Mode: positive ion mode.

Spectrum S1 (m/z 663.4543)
123.0420 : 4; 123.0807 : 3;
237.1112 : 3; 323.1511 : 3;
329.1603 : 5; 363.1773 : 3;
383.1441 : 7 [C22H24O4P+]; 439.2039 : 29 [C26H32O4P+];
440.2059 : 7; 495.2668 : 100 [C30H40O4P+];
496.2714 : 33; 497.2732 : 6;
551.3290 : 64 [C34H48O4P+]; 552.3323 : 30;
553.3299 : 5; 607.3904 : 37 [C38H56O4P+ loss of C4H8];
608.3937 : 16; 663.4519 : 15 [precursor]
Call: [M+H]+ of Tris(2,4-di-tert-butylphenyl)phosphate (C42H63O4P); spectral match. CC(C)(C)c1ccc(OP(=O)(Oc2ccc(C(C)(C)C)cc2C(C)(C)C)Oc2ccc(C(C)(C)C)cc2C(C)(C)C)c(C(C)(C)C)c1 Stereochemistry is not determined. (Organic acids and derivatives / Organic phosphoric acids and derivatives). Elutes at 690 s.

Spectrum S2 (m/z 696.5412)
123.0419 : 17; 137.0586 : 13;
179.0701 : 7 [C10H11O3+]; 181.0834 : 10;
193.0856 : 10 [C11H13O3+]; 197.0765 : 10;
209.0802 : 11 [C11H13O4+]; 211.0939 : 8;
237.1106 : 10; 250.2526 : 8 [C17H32N+];
262.2539 : 100 [C18H32N+]; 263.2572 : 17;
280.2621 : 11; 323.1466 : 7;
516.4800 : 19 [C34H62NO2+]; 517.4810 : 8;
518.4919 : 8 [C34H64NO2+]; 534.4896 : 7 [C34H64NO3+]
Call: Lipid HexCer 34:2;O3 (C40H75NO9, [M+H-H2O]+); chains and positions are not fixed. (p = 0.90). Elutes at 591 s.

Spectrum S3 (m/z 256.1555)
95.0863 : 16 [C7H11+]; 97.0653 : 7 [C6H9O+];
98.0614 : 6 [C5H8NO+]; 100.0769 : 5 [C5H10NO+];
109.1021 : 20 [C8H13+]; 111.0428 : 5;
111.0801 : 7 [C7H11O+]; 119.0853 : 7 [C9H11+];
123.0808 : 21 [C8H11O+]; 133.1026 : 6 [C10H13+];
137.0970 : 100 [C9H13O+]; 138.0989 : 13;
139.0763 : 30 [C8H11O2+]; 151.1148 : 4;
161.0969 : 5 [C11H13O+ loss of C2H9NO3]; 177.0908 : 5 [C11H13O2+ loss of C2H9NO2];
179.1072 : 18 [C11H15O2+ loss of C2H7NO2]; 256.1556 : 5 [precursor]
Call: The ion is C13H22NO4+. (p = 0.97). Elutes at 677 s.

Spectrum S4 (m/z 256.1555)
93.0706 : 10 [C7H9+]; 95.0868 : 18 [C7H11+];
97.0649 : 9 [C6H9O+]; 98.0604 : 10 [C5H8NO+];
99.0436 : 8 [C5H7O2+]; 107.0873 : 8 [C8H11+];
109.1031 : 11 [C8H13+]; 111.0837 : 7;
121.1025 : 10 [C9H13+]; 122.0734 : 16;
123.0807 : 30 [C8H11O+]; 137.0970 : 100 [C9H13O+];
138.1010 : 8; 139.0764 : 31 [C8H11O2+];
139.1123 : 7 [C9H15O+]; 161.0985 : 6 [C11H13O+ loss of C2H9NO3];
175.1136 : 6 [C12H15O+ loss of CH7NO3]; 179.1067 : 24 [C11H15O2+ loss of C2H7NO2]
Call: The ion is C13H22NO4+. (p = 0.97). Elutes at 713 s.

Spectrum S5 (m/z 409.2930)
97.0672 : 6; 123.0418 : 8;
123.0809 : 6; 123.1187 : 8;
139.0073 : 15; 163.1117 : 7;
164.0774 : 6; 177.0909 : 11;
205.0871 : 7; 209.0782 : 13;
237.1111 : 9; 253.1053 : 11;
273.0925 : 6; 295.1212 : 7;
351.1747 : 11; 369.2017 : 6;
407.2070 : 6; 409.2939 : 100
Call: Unknown. Elutes at 434 s.

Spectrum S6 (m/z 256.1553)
91.0531 : 6 [C7H7+]; 95.0851 : 11 [C7H11+];
97.0657 : 17 [C6H9O+]; 98.0597 : 7 [C5H8NO+];
99.0472 : 9; 107.0853 : 6 [C8H11+];
109.1010 : 15 [C8H13+]; 121.1019 : 13 [C9H13+];
122.0735 : 6; 123.0815 : 24 [C8H11O+];
137.0965 : 100 [C9H13O+]; 138.0997 : 9;
139.0761 : 23 [C8H11O2+]; 149.0970 : 11 [C10H13O+];
151.1123 : 7 [C10H15O+]; 159.0811 : 7 [C11H11O+ loss of C2H11NO3];
179.1071 : 18 [C11H15O2+ loss of C2H7NO2]; 191.1063 : 6 [C12H15O2+ loss of CH7NO2]
Call: The ion is C13H22NO4+. (p = 0.97). Elutes at 708 s.

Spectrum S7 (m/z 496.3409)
86.0966 : 10 [C5H12N+]; 97.0647 : 6 [C6H9O+];
104.1076 : 15 [C5H14NO+]; 123.0423 : 16;
125.0004 : 9 [C2H6O4P+]; 149.1316 : 5;
179.0659 : 7; 184.0740 : 100 [C5H15NO4P+];
197.0760 : 11; 209.0768 : 8;
221.1163 : 5 [C13H17O3+]; 223.0940 : 5;
235.1312 : 12; 237.1096 : 9;
252.1339 : 5; 295.1517 : 6;
313.2733 : 6 [C19H37O3+]; 496.3443 : 20 [precursor]
Call: [M+H]+ of LPC 16:0, C24H50NO7P (rule-based lipid annotation). The spectrum gives chain length, not branching or attachment site. Elutes at 422 s.

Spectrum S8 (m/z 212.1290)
85.0668 : 8 [C5H9O+]; 91.0555 : 18 [C7H7+];
93.0713 : 24 [C7H9+]; 95.0752 : 21;
96.0814 : 74 [C6H10N+]; 110.0971 : 100 [C7H12N+];
111.0814 : 87 [C7H11O+]; 112.0761 : 59 [C6H10NO+];
113.0605 : 10 [C6H9O2+ loss of C5H9NO]; 123.0822 : 8 [C8H11O+ loss of C3H7NO2];
135.0811 : 15 [C9H11O+ loss of C2H7NO2]; 137.0966 : 16 [C9H13O+ loss of C2H5NO2];
138.0916 : 11 [C8H12NO+ loss of C3H6O2]; 152.1071 : 38 [C9H14NO+ loss of C2H4O2];
153.0916 : 24 [C9H13O2+ loss of C2H5NO]; 154.0893 : 18;
170.1167 : 11; 212.1296 : 17 [precursor]
Call: The ion is C11H18NO3+. (p = 0.99). Elutes at 787 s.

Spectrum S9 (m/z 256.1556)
93.0717 : 8 [C7H9+]; 95.0863 : 20 [C7H11+];
97.0655 : 11 [C6H9O+]; 98.0624 : 7;
99.0456 : 8 [C5H7O2+]; 107.0861 : 7 [C8H11+];
109.1029 : 30 [C8H13+]; 121.1025 : 10 [C9H13+];
122.0728 : 11; 123.0802 : 29 [C8H11O+];
133.1023 : 7 [C10H13+]; 137.0968 : 100 [C9H13O+];
138.1011 : 10; 139.0764 : 25 [C8H11O2+];
149.0975 : 9 [C10H13O+]; 161.0980 : 7 [C11H13O+ loss of C2H9NO3];
179.1078 : 25 [C11H15O2+ loss of C2H7NO2]; 256.1553 : 9 [precursor]
Call: The ion is C13H22NO4+. (p = 0.97). Elutes at 673 s.

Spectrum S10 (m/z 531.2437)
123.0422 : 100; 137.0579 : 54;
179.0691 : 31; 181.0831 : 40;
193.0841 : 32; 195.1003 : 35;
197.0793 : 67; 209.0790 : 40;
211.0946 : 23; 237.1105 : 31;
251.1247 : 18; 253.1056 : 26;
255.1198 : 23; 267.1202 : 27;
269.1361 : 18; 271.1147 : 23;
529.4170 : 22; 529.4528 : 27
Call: No annotation. Elutes at 781 s.

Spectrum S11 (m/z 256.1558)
81.0708 : 7 [C6H9+]; 95.0880 : 17;
97.0645 : 17 [C6H9O+]; 100.0770 : 12 [C5H10NO+];
105.0716 : 7 [C8H9+]; 107.0842 : 10;
109.1036 : 15; 111.0466 : 9;
123.0812 : 31 [C8H11O+]; 133.1022 : 6 [C10H13+];
137.0975 : 100 [C9H13O+]; 138.1008 : 15;
139.0769 : 29 [C8H11O2+]; 159.1186 : 8 [C12H15+ loss of CH7NO4];
161.0968 : 6 [C11H13O+ loss of C2H9NO3]; 179.1083 : 26 [C11H15O2+ loss of C2H7NO2];
180.1034 : 7 [C10H14NO2+ loss of C3H8O2]; 256.1520 : 9
Call: The ion is C13H22NO4+. (p = 0.97). Elutes at 711 s.

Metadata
Study organism: Homo sapiens
Acquired on: maXis
Extract: ethanol
Material: eggplant
Method: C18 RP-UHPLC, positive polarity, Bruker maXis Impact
Data set: CIAO C18-LC-MS/MS Positive Polarity
MassIVE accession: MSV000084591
